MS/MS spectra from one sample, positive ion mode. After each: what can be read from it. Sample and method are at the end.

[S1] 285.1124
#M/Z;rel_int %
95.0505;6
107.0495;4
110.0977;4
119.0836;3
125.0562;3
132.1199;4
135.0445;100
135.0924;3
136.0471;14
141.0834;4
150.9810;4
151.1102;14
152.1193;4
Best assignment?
Likely formula C17H16O4 ([M+H]+, ion C17H17O4+). tR 6.0 min.
Assigned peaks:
107.0495 C7H7O+
135.0445 C8H7O2+

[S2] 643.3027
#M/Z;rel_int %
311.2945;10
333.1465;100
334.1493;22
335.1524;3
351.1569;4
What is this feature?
The ion is C40H44NaO6+. tR 7.1 min.

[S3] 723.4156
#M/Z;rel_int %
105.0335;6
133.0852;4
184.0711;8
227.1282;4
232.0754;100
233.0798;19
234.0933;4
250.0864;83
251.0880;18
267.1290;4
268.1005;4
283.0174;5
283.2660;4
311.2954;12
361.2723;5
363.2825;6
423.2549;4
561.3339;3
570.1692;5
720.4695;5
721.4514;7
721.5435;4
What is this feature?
The ion is C48H55N2O4+. Class: Benzene and substituted derivatives. tR 7.2 min.
Chance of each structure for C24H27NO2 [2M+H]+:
Octocrylene, CCCCC(CC)COC(=O)C(C#N)=C(c1ccccc1)c1ccccc1: 0.30
2-ethylhexyl 2-isocyano-3,3-diphenylprop-2-enoate, [C-]#[N+]C(C(=O)OCC(CC)CCCC)=C(c1ccccc1)c1ccccc1: 0.06
octan-2-yl 2-cyano-3,3-diphenylprop-2-enoate, CCCCCCC(C)OC(=O)C(C#N)=C(c1ccccc1)c1ccccc1: 0.05
octyl 2-cyano-3,3-diphenylprop-2-enoate, CCCCCCCCOC(=O)C(C#N)=C(c1ccccc1)c1ccccc1: 0.03
other: 0.56
Assigned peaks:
105.0335 C7H5O+
232.0754 C16H10NO+
250.0864 C16H12NO2+
311.2954 C20H39O2+
361.2723 C23H37O3+

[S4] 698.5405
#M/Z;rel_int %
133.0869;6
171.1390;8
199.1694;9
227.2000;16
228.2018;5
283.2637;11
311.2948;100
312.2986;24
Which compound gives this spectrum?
Likely formula C36H72O11 ([M+NH4]+, ion C36H76NO11+). Class: Fatty Acyls. tR 8.0 min.
Chance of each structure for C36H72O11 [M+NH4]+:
CCCCCCCCCCCCCCCCCC(=O)OCCOCCOCCOCCOCCOCCOCCOCCOCCO: 0.48
other: 0.52
Assigned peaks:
133.0869 C6H13O3+
171.1390 C10H19O2+
199.1694 C12H23O2+
227.2000 C14H27O2+
311.2948 C20H39O2+

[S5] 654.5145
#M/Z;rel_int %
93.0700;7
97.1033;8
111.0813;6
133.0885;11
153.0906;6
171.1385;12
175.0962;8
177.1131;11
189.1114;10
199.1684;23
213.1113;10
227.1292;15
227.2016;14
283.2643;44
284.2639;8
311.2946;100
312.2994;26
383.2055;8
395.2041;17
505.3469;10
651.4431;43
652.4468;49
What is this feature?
Likely formula C34H68O10 ([M+NH4]+, ion C34H72NO10+). tR 8.1 min.
Chance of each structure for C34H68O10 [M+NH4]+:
CCCCCCCCCCCCCCCCCC(=O)OCCOCCOCCOCCOCCOCCOCCOCCO: 0.53
CC(C)CCCCCCCCCCCCCCC(=O)OCCOCCOCCOCCOCCOCCOCCOCCO: 0.06
other: 0.41
Assigned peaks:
93.0700 C7H9+
111.0813 C7H11O+
153.0906 C9H13O2+
171.1385 C10H19O2+
175.0962 C8H15O4+
189.1114 C9H17O4+
199.1684 C12H23O2+
213.1113 C11H17O4+
227.1292 C12H19O4+
227.2016 C14H27O2+
311.2946 C20H39O2+

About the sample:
Sample origin: Homo sapiens
Instrument: maXis
Preparation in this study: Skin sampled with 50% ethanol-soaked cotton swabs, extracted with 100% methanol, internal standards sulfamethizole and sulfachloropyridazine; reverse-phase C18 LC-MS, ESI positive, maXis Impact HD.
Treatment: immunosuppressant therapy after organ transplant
Side: Right
Clinical group: transplant recipients, chronic illness
Method: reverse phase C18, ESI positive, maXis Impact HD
Extract: methanol 100%
Material: face skin swab
Time: lab visit
Dataset: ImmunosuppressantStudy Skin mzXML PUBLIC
